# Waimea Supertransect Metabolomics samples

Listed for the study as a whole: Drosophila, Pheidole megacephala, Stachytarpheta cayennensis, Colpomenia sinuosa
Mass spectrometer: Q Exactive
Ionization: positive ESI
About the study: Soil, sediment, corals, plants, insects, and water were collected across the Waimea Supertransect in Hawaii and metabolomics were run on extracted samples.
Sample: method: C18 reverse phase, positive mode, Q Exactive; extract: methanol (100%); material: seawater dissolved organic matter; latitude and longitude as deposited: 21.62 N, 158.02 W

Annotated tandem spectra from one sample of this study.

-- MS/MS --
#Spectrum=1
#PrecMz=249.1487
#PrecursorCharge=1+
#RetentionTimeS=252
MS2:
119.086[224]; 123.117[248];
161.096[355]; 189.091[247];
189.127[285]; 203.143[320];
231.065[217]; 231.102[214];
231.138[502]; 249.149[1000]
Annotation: Ion formula C15H21O3+; adduct and structure open. Likely class: Prenol lipids.
Assigned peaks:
  249.149 C15H21O3+ (precursor)
  231.138 C15H19O2+ loss of H2O
  203.143 C14H19O+ loss of CH2O2
  189.127 C13H17O+ loss of C2H4O2
  189.091 C12H13O2+ loss of C3H8O
  161.096 C11H13O+ loss of C4H8O2
  123.117 C9H15+ loss of C6H6O3
  119.086 C9H11+ loss of C6H10O3

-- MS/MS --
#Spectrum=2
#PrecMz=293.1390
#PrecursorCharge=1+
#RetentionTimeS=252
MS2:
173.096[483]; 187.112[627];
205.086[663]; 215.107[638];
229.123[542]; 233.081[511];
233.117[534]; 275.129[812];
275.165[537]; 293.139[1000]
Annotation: Ion formula C16H21O5+; adduct and structure open.
Assigned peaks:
  293.139 C16H21O5+ (precursor)
  275.129 C16H19O4+ loss of H2O
  233.117 C14H17O3+ loss of C2H4O2
  233.081 C13H13O4+ loss of C3H8O
  229.123 C15H17O2+ loss of CH2O2 + H2O
  215.107 C14H15O2+ loss of C2H6O3
  205.086 C12H13O3+ loss of C4H8O2
  187.112 C13H15O+ loss of C3H6O4
  173.096 C12H13O+ loss of C4H8O4

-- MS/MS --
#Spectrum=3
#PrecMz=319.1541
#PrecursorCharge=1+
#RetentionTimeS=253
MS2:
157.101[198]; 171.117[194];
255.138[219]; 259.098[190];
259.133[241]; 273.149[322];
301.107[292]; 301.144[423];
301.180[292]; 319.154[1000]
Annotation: Ion formula C18H23O5+; adduct and structure open. Possibly formed in the source.
Assigned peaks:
  319.154 C18H23O5+ (precursor)
  301.144 C18H21O4+ loss of H2O
  273.149 C17H21O3+ loss of CH2O2
  259.133 C16H19O3+ loss of C2H4O2
  259.098 C15H15O4+ loss of C3H8O
  255.138 C17H19O2+ loss of CH2O2 + H2O
  171.117 C13H15+ loss of C5H8O5
  157.101 C12H13+ loss of C6H10O5

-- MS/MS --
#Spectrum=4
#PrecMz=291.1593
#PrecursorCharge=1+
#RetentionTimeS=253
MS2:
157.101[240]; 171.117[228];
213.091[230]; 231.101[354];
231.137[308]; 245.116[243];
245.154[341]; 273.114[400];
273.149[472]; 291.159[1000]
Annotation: Ion formula C17H23O4+; adduct and structure open. Possibly formed in the source.
Assigned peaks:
  291.159 C17H23O4+ (precursor)
  273.149 C17H21O3+ loss of H2O
  245.154 C16H21O2+ loss of CH2O2
  213.091 C14H13O2+ loss of C3H10O2
  171.117 C13H15+ loss of C4H8O4
  157.101 C12H13+ loss of C5H10O4

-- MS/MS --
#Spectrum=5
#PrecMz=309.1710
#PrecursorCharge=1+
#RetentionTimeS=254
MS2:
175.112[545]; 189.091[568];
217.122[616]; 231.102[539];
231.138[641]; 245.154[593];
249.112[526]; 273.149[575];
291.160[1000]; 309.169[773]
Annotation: Ion formula C17H25O5+; adduct and structure open.
Assigned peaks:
  309.169 C17H25O5+ (precursor)
  291.160 C17H23O4+ loss of H2O
  273.149 C17H21O3+ loss of 2 H2O
  249.112 C14H17O4+ loss of C3H8O
  245.154 C16H21O2+ loss of CH2O2 + H2O
  231.138 C15H19O2+ loss of C2H6O3
  231.102 C14H15O3+ loss of C3H10O2
  217.122 C14H17O2+ loss of C3H8O3
  189.091 C12H13O2+ loss of C5H12O3
  175.112 C12H15O+ loss of C5H10O4

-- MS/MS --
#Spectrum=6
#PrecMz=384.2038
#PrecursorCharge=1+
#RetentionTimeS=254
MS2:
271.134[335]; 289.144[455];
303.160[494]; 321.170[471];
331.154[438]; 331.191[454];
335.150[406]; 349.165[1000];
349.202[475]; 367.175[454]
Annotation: Ion C19H30NO7+, likely [M+NH4]+ of C19H26O7; structure open.
Assigned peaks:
  367.175 C19H27O7+ loss of NH3
  349.165 C19H25O6+ loss of H2O + NH3
  335.150 C18H23O6+ loss of CH7NO
  331.154 C19H23O5+ loss of 2 H2O + NH3
  321.170 C18H25O5+ loss of CH5NO2
  303.160 C18H23O4+ loss of CH7NO3
  289.144 C17H21O4+ loss of C2H9NO3
  271.134 C17H19O3+ loss of C2H11NO4

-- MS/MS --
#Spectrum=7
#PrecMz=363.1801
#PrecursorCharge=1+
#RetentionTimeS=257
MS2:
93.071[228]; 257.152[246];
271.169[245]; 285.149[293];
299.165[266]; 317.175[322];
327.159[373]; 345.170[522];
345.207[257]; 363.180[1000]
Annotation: Ion formula C20H27O6+; adduct and structure open.
Assigned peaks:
  363.180 C20H27O6+ (precursor)
  345.170 C20H25O5+ loss of H2O
  327.159 C20H23O4+ loss of 2 H2O
  317.175 C19H25O4+ loss of CH2O2
  299.165 C19H23O3+ loss of CH2O2 + H2O
  285.149 C18H21O3+ loss of C2H6O3
  271.169 C18H23O2+ loss of C2H4O4
  93.071 C7H9+

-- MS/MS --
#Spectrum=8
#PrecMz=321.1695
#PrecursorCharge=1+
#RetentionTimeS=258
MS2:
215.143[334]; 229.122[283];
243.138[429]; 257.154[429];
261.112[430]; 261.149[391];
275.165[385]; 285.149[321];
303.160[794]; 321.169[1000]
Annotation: Ion formula C18H25O5+; adduct and structure open.
Assigned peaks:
  321.169 C18H25O5+ (precursor)
  303.160 C18H23O4+ loss of H2O
  285.149 C18H21O3+ loss of 2 H2O
  275.165 C17H23O3+ loss of CH2O2
  261.149 C16H21O3+ loss of C2H4O2
  261.112 C15H17O4+ loss of C3H8O
  257.154 C17H21O2+ loss of CH2O2 + H2O
  243.138 C16H19O2+ loss of C2H6O3
  229.122 C15H17O2+ loss of C3H8O3
  215.143 C15H19O+ loss of C3H6O4

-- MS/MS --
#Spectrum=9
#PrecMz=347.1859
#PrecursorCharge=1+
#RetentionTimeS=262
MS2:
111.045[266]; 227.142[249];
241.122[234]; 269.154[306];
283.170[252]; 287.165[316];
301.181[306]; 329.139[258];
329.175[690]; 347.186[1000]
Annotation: Ion formula C20H27O5+; adduct and structure open.
Assigned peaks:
  347.186 C20H27O5+ (precursor)
  329.175 C20H25O4+ loss of H2O
  301.181 C19H25O3+ loss of CH2O2
  287.165 C18H23O3+ loss of C2H4O2
  283.170 C19H23O2+ loss of CH2O2 + H2O
  269.154 C18H21O2+ loss of C2H6O3
  241.122 C16H17O2+ loss of C4H10O3
  111.045 C6H7O2+

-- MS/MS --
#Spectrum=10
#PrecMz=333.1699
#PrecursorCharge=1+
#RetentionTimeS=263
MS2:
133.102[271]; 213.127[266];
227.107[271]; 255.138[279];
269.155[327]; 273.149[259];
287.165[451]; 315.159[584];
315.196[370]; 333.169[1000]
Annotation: Ion formula C19H25O5+; adduct and structure open.
Assigned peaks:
  333.169 C19H25O5+ (precursor)
  315.159 C19H23O4+ loss of H2O
  287.165 C18H23O3+ loss of CH2O2
  273.149 C17H21O3+ loss of C2H4O2
  269.155 C18H21O2+ loss of CH2O2 + H2O
  255.138 C17H19O2+ loss of C2H6O3
  227.107 C15H15O2+ loss of C4H10O3
  213.127 C15H17O+ loss of C4H8O4
  133.102 C10H13+

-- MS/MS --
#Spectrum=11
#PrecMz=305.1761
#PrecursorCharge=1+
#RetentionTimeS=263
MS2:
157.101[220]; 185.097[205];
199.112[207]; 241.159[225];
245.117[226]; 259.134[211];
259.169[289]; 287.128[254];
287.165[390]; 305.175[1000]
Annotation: Ion formula C18H25O4+; adduct and structure open.
Assigned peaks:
  305.175 C18H25O4+ (precursor)
  287.165 C18H23O3+ loss of H2O
  259.169 C17H23O2+ loss of CH2O2
  259.134 C16H19O3+ loss of C2H6O
  245.117 C15H17O3+ loss of C3H8O
  241.159 C17H21O+ loss of CH2O2 + H2O
  199.112 C14H15O+ loss of C4H10O3
  185.097 C13H13O+ loss of C5H12O3
  157.101 C12H13+ loss of C6H12O4

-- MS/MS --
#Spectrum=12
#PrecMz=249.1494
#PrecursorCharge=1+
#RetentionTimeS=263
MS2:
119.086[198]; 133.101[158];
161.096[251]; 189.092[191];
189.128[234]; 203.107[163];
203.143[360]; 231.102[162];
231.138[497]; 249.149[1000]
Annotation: Ion formula C15H21O3+; adduct and structure open. Likely class: Prenol lipids.
Assigned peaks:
  249.149 C15H21O3+ (precursor)
  231.138 C15H19O2+ loss of H2O
  203.143 C14H19O+ loss of CH2O2
  203.107 C13H15O2+ loss of C2H6O
  189.128 C13H17O+ loss of C2H4O2
  189.092 C12H13O2+ loss of C3H8O
  161.096 C11H13O+ loss of C4H8O2
  133.101 C10H13+ loss of C5H8O3
  119.086 C9H11+ loss of C6H10O3

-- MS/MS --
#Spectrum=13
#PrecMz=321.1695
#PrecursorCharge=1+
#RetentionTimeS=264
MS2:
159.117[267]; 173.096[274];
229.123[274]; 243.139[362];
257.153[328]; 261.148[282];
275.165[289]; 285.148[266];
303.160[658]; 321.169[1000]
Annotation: Ion formula C18H25O5+; adduct and structure open.
Assigned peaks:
  321.169 C18H25O5+ (precursor)
  303.160 C18H23O4+ loss of H2O
  285.148 C18H21O3+ loss of 2 H2O
  275.165 C17H23O3+ loss of CH2O2
  257.153 C17H21O2+ loss of CH2O2 + H2O
  243.139 C16H19O2+ loss of C2H6O3
  229.123 C15H17O2+ loss of C3H8O3
  173.096 C12H13O+ loss of C6H12O4
  159.117 C12H15+ loss of C6H10O5

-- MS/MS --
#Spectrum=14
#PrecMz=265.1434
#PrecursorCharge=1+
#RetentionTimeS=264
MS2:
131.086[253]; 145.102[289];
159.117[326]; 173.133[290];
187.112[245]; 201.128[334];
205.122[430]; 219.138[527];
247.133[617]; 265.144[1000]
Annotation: Ion formula C15H21O4+; adduct and structure open.
Assigned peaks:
  265.144 C15H21O4+ (precursor)
  247.133 C15H19O3+ loss of H2O
  219.138 C14H19O2+ loss of CH2O2
  205.122 C13H17O2+ loss of C2H4O2
  201.128 C14H17O+ loss of CH2O2 + H2O
  187.112 C13H15O+ loss of C2H6O3
  173.133 C13H17+ loss of C2H4O4
  159.117 C12H15+ loss of C3H6O4
  145.102 C11H13+ loss of C4H8O4
  131.086 C10H11+ loss of C5H10O4

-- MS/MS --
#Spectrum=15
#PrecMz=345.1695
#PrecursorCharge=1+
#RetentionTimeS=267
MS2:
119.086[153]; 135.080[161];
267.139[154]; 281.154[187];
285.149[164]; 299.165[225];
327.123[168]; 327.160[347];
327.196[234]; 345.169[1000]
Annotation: Ion formula C20H25O5+; adduct and structure open.
Assigned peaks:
  345.169 C20H25O5+ (precursor)
  327.160 C20H23O4+ loss of H2O
  299.165 C19H23O3+ loss of CH2O2
  285.149 C18H21O3+ loss of C2H4O2
  281.154 C19H21O2+ loss of CH2O2 + H2O
  267.139 C18H19O2+ loss of C2H6O3
  135.080 C9H11O+
  119.086 C9H11+

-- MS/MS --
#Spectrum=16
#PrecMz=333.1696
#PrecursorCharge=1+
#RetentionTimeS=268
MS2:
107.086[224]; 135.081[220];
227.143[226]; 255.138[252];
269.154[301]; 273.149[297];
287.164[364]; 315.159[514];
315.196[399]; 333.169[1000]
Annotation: Ion formula C19H25O5+; adduct and structure open.
Assigned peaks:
  333.169 C19H25O5+ (precursor)
  315.159 C19H23O4+ loss of H2O
  287.164 C18H23O3+ loss of CH2O2
  273.149 C17H21O3+ loss of C2H4O2
  269.154 C18H21O2+ loss of CH2O2 + H2O
  255.138 C17H19O2+ loss of C2H6O3
  227.143 C16H19O+ loss of C3H6O4
  135.081 C9H11O+ loss of C10H14O4
  107.086 C8H11+

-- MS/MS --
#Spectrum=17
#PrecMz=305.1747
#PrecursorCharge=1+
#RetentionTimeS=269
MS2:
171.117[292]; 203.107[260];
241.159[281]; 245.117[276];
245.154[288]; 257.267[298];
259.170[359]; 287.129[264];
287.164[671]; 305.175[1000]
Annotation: Ion formula C18H25O4+; adduct and structure open.
Assigned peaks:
  305.175 C18H25O4+ (precursor)
  287.164 C18H23O3+ loss of H2O
  259.170 C17H23O2+ loss of CH2O2
  245.154 C16H21O2+ loss of C2H4O2
  245.117 C15H17O3+ loss of C3H8O
  241.159 C17H21O+ loss of CH2O2 + H2O
  203.107 C13H15O2+ loss of C5H10O2
  171.117 C13H15+ loss of C5H10O4

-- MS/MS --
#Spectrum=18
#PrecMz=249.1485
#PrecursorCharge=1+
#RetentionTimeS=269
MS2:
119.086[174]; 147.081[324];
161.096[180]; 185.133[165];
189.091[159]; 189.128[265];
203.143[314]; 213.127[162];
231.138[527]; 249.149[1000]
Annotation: Ion formula C15H21O3+; adduct and structure open. Likely class: Prenol lipids.
Assigned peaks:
  249.149 C15H21O3+ (precursor)
  231.138 C15H19O2+ loss of H2O
  213.127 C15H17O+ loss of 2 H2O
  203.143 C14H19O+ loss of CH2O2
  189.128 C13H17O+ loss of C2H4O2
  189.091 C12H13O2+ loss of C3H8O
  185.133 C14H17+ loss of CH2O2 + H2O
  161.096 C11H13O+ loss of C4H8O2
  147.081 C10H11O+ loss of C5H10O2
  119.086 C9H11+ loss of C6H10O3

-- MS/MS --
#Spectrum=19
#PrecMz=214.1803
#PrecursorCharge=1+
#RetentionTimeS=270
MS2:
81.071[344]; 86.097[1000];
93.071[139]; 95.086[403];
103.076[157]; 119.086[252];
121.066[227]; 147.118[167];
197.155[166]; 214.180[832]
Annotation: Ion formula C12H24NO2+; adduct and structure open.
Assigned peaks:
  214.180 C12H24NO2+ (precursor)
  197.155 C12H21O2+ loss of NH3
  147.118 C11H15+ loss of CH9NO2
  119.086 C9H11+ loss of C3H13NO2
  103.076 C5H11O2+ loss of C7H13N
  95.086 C7H11+ loss of C5H13NO2
  93.071 C7H9+ loss of C5H15NO2
  86.097 C5H12N+ loss of C7H12O2
  81.071 C6H9+ loss of C6H15NO2

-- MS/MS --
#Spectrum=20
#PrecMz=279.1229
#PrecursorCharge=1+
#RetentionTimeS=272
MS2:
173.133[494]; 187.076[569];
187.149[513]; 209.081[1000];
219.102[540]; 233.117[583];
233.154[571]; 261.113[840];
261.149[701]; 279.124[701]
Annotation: Ion formula C15H19O5+; adduct and structure open.
Assigned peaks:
  279.124 C15H19O5+ (precursor)
  261.113 C15H17O4+ loss of H2O
  233.117 C14H17O3+ loss of CH2O2
  219.102 C13H15O3+ loss of C2H4O2
  209.081 C11H13O4+ loss of C4H6O
  187.076 C12H11O2+ loss of C3H8O3
  173.133 C13H17+ loss of C2H2O5

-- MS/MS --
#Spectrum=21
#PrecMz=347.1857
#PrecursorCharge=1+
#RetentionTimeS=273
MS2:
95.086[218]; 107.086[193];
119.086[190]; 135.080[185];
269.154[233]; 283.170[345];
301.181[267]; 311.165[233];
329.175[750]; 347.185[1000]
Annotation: Ion formula C20H27O5+; adduct and structure open.
Assigned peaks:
  347.185 C20H27O5+ (precursor)
  329.175 C20H25O4+ loss of H2O
  311.165 C20H23O3+ loss of 2 H2O
  301.181 C19H25O3+ loss of CH2O2
  283.170 C19H23O2+ loss of CH2O2 + H2O
  269.154 C18H21O2+ loss of C2H6O3
  135.080 C9H11O+
  119.086 C9H11+
  107.086 C8H11+
  95.086 C7H11+

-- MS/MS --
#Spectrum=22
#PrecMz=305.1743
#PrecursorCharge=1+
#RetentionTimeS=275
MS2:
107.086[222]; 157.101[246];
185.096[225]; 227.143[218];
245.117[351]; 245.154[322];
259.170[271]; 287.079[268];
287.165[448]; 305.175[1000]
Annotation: Ion formula C18H25O4+; adduct and structure open.
Assigned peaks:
  305.175 C18H25O4+ (precursor)
  287.165 C18H23O3+ loss of H2O
  259.170 C17H23O2+ loss of CH2O2
  245.154 C16H21O2+ loss of C2H4O2
  245.117 C15H17O3+ loss of C3H8O
  185.096 C13H13O+ loss of C5H12O3
  157.101 C12H13+ loss of C6H12O4
  107.086 C8H11+ loss of C10H14O4

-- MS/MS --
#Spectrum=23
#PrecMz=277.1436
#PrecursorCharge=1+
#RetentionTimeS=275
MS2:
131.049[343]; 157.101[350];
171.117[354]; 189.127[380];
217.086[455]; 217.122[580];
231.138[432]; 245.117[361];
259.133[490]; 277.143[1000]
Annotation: Ion formula C16H21O4+; adduct and structure open.
Assigned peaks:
  277.143 C16H21O4+ (precursor)
  259.133 C16H19O3+ loss of H2O
  245.117 C15H17O3+ loss of CH4O
  231.138 C15H19O2+ loss of CH2O2
  217.122 C14H17O2+ loss of C2H4O2
  217.086 C13H13O3+ loss of C3H8O
  189.127 C13H17O+ loss of C3H4O3
  171.117 C13H15+ loss of C3H6O4
  157.101 C12H13+ loss of C4H8O4
  131.049 C9H7O+ loss of C7H14O3

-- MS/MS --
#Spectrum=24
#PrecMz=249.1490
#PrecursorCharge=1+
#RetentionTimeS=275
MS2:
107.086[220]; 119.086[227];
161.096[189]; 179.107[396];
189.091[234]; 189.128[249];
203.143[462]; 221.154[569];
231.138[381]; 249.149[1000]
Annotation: Ion C15H21O3+, likely [M+H]+ of C15H20O3; structure open. Likely class: Prenol lipids.
Assigned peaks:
  249.149 C15H21O3+ (precursor)
  231.138 C15H19O2+ loss of H2O
  221.154 C14H21O2+ loss of CO
  203.143 C14H19O+ loss of CH2O2
  189.128 C13H17O+ loss of C2H4O2
  189.091 C12H13O2+ loss of C3H8O
  179.107 C11H15O2+ loss of C4H6O
  161.096 C11H13O+ loss of C4H8O2
  119.086 C9H11+ loss of C6H10O3
  107.086 C8H11+ loss of C7H10O3

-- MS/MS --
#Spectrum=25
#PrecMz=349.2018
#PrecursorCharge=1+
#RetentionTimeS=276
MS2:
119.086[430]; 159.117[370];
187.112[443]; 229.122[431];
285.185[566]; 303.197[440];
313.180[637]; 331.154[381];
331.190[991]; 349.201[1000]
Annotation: Ion formula C20H29O5+; adduct and structure open.
Assigned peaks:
  349.201 C20H29O5+ (precursor)
  331.190 C20H27O4+ loss of H2O
  313.180 C20H25O3+ loss of 2 H2O
  303.197 C19H27O3+ loss of CH2O2
  285.185 C19H25O2+ loss of CH2O2 + H2O
  229.122 C15H17O2+ loss of C5H12O3
  187.112 C13H15O+ loss of C7H14O4
  159.117 C12H15+ loss of C8H14O5
  119.086 C9H11+

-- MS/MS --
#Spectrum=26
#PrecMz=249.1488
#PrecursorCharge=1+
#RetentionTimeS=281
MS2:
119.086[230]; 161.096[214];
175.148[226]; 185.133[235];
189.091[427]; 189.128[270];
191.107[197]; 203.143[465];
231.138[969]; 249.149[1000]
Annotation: Ion C15H21O3+, likely [M+H]+ of C15H20O3; structure open. Likely class: Prenol lipids.
Assigned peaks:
  249.149 C15H21O3+ (precursor)
  231.138 C15H19O2+ loss of H2O
  203.143 C14H19O+ loss of CH2O2
  191.107 C12H15O2+ loss of C3H6O
  189.128 C13H17O+ loss of C2H4O2
  189.091 C12H13O2+ loss of C3H8O
  185.133 C14H17+ loss of CH2O2 + H2O
  175.148 C13H19+ loss of C2H2O3
  161.096 C11H13O+ loss of C4H8O2
  119.086 C9H11+ loss of C6H10O3

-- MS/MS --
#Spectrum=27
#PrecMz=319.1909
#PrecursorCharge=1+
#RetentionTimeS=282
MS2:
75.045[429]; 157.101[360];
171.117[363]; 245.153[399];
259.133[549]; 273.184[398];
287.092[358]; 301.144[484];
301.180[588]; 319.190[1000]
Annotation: Ion formula C19H27O4+; adduct and structure open.
Assigned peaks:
  319.190 C19H27O4+ (precursor)
  301.180 C19H25O3+ loss of H2O
  259.133 C16H19O3+ loss of C3H8O
  245.153 C16H21O2+ loss of C3H6O2
  171.117 C13H15+ loss of C6H12O4
  157.101 C12H13+ loss of C7H14O4
  75.045 C3H7O2+

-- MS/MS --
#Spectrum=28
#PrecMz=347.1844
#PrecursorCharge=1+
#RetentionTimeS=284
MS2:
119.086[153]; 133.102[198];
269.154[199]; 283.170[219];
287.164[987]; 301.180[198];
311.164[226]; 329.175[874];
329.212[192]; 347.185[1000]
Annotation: Ion formula C20H27O5+; adduct and structure open.
Assigned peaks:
  347.185 C20H27O5+ (precursor)
  329.175 C20H25O4+ loss of H2O
  311.164 C20H23O3+ loss of 2 H2O
  301.180 C19H25O3+ loss of CH2O2
  287.164 C18H23O3+ loss of C2H4O2
  283.170 C19H23O2+ loss of CH2O2 + H2O
  269.154 C18H21O2+ loss of C2H6O3
  133.102 C10H13+
  119.086 C9H11+

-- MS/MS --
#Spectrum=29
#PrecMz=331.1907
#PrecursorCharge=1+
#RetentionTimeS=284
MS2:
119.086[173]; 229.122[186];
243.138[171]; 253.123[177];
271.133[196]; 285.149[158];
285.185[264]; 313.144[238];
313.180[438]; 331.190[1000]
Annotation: Ion formula C20H27O4+; adduct and structure open.
Assigned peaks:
  331.190 C20H27O4+ (precursor)
  313.180 C20H25O3+ loss of H2O
  285.185 C19H25O2+ loss of CH2O2
  285.149 C18H21O3+ loss of C2H6O
  271.133 C17H19O3+ loss of C3H8O
  253.123 C17H17O2+ loss of C3H10O2
  243.138 C16H19O2+ loss of C4H8O2
  229.122 C15H17O2+ loss of C5H10O2
  119.086 C9H11+

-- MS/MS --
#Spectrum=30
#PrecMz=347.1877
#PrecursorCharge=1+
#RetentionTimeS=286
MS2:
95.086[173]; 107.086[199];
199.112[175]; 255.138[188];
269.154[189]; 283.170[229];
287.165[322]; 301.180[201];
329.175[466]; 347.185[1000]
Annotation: Ion formula C20H27O5+; adduct and structure open.
Assigned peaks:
  347.185 C20H27O5+ (precursor)
  329.175 C20H25O4+ loss of H2O
  301.180 C19H25O3+ loss of CH2O2
  287.165 C18H23O3+ loss of C2H4O2
  283.170 C19H23O2+ loss of CH2O2 + H2O
  269.154 C18H21O2+ loss of C2H6O3
  255.138 C17H19O2+ loss of C3H8O3
  199.112 C14H15O+ loss of C6H12O4
  107.086 C8H11+
  95.086 C7H11+

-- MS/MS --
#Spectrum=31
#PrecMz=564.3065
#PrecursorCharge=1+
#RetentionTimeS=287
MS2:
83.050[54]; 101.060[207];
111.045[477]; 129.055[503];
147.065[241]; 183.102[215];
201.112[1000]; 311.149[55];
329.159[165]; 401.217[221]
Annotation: Ion C26H46NO12+, likely [M+NH4]+ of C26H42O12; structure open. Likely class: Carboxylic acids and derivatives.
Ranked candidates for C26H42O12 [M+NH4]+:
  O=C(O)CCCCC(=O)OCCCCOC(=O)CCCCC(=O)OCCCCOC(=O)CCCCC(=O)O (in silico): 0.18
  something else: 0.82
Assigned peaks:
  401.217 C20H33O8+ loss of C6H13NO4
  329.159 C16H25O7+
  311.149 C16H23O6+
  201.112 C10H17O4+
  183.102 C10H15O3+
  147.065 C6H11O4+
  129.055 C6H9O3+
  111.045 C6H7O2+
  101.060 C5H9O2+
  83.050 C5H7O+

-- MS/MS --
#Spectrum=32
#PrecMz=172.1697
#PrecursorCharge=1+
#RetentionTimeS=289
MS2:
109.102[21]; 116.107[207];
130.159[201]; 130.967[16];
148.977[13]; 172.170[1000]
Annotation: Ion C10H22NO+, likely [M+H]+ of C10H21NO; structure open. Likely class: Carboxylic acids and derivatives.
Ranked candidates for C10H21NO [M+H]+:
  N,N-Dibutylacetamide, CCCCN(CCCC)C(C)=O: 0.17
  something else: 0.83
Assigned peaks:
  172.170 C10H22NO+ (precursor)
  130.159 C8H20N+ loss of C2H2O
  116.107 C6H14NO+ loss of C4H8
  109.102 C8H13+ loss of C2H9NO

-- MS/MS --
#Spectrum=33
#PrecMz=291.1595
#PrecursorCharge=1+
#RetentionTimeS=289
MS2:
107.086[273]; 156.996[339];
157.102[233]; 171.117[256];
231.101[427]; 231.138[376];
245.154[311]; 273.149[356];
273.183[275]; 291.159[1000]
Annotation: Ion formula C17H23O4+; adduct and structure open.
Assigned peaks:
  291.159 C17H23O4+ (precursor)
  273.149 C17H21O3+ loss of H2O
  245.154 C16H21O2+ loss of CH2O2
  231.138 C15H19O2+ loss of C2H4O2
  231.101 C14H15O3+ loss of C3H8O
  171.117 C13H15+ loss of C4H8O4
  157.102 C12H13+ loss of C5H10O4
  107.086 C8H11+ loss of C9H12O4

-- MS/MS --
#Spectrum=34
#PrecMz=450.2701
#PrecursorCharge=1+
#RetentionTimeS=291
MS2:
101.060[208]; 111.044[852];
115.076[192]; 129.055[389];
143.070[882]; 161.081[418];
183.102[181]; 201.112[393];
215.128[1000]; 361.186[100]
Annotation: Ion C21H40NO9+, likely [M+NH4]+ of C21H36O9; structure open.
Assigned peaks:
  361.186 C17H29O8+ loss of C4H11NO
  215.128 C11H19O4+
  201.112 C10H17O4+
  183.102 C10H15O3+
  161.081 C7H13O4+
  143.070 C7H11O3+
  129.055 C6H9O3+
  115.076 C6H11O2+
  111.044 C6H7O2+
  101.060 C5H9O2+

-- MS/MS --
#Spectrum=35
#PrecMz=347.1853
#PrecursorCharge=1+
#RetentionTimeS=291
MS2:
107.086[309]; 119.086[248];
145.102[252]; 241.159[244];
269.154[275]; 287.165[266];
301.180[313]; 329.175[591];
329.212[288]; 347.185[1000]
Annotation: Ion formula C20H27O5+; adduct and structure open.
Assigned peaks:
  347.185 C20H27O5+ (precursor)
  329.175 C20H25O4+ loss of H2O
  301.180 C19H25O3+ loss of CH2O2
  287.165 C18H23O3+ loss of C2H4O2
  269.154 C18H21O2+ loss of C2H6O3
  241.159 C17H21O+ loss of C3H6O4
  145.102 C11H13+
  119.086 C9H11+
  107.086 C8H11+

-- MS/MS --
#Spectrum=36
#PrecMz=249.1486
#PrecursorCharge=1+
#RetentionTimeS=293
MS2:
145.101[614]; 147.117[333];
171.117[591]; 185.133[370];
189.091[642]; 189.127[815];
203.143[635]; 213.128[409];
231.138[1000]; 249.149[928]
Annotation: Ion formula C15H21O3+; adduct and structure open. Likely class: Prenol lipids.
Assigned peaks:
  249.149 C15H21O3+ (precursor)
  231.138 C15H19O2+ loss of H2O
  213.128 C15H17O+ loss of 2 H2O
  203.143 C14H19O+ loss of CH2O2
  189.127 C13H17O+ loss of C2H4O2
  189.091 C12H13O2+ loss of C3H8O
  185.133 C14H17+ loss of CH2O2 + H2O
  171.117 C13H15+ loss of C2H6O3
  147.117 C11H15+ loss of C4H6O3
  145.101 C11H13+ loss of C4H8O3

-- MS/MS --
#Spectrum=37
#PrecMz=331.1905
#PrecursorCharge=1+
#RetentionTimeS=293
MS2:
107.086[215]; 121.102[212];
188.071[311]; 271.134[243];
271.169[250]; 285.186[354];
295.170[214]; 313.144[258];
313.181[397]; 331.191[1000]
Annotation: Ion formula C20H27O4+; adduct and structure open.
Assigned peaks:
  331.191 C20H27O4+ (precursor)
  313.181 C20H25O3+ loss of H2O
  295.170 C20H23O2+ loss of 2 H2O
  285.186 C19H25O2+ loss of CH2O2
  271.169 C18H23O2+ loss of C2H4O2
  271.134 C17H19O3+ loss of C3H8O
  121.102 C9H13+
  107.086 C8H11+

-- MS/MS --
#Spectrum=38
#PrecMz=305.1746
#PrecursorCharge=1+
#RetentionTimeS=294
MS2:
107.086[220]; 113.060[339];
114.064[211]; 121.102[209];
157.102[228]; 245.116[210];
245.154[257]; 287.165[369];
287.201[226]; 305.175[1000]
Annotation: Ion formula C18H25O4+; adduct and structure open.
Assigned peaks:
  305.175 C18H25O4+ (precursor)
  287.165 C18H23O3+ loss of H2O
  245.154 C16H21O2+ loss of C2H4O2
  157.102 C12H13+ loss of C6H12O4
  121.102 C9H13+ loss of C9H12O4
  113.060 C6H9O2+ loss of C12H16O2
  107.086 C8H11+ loss of C10H14O4
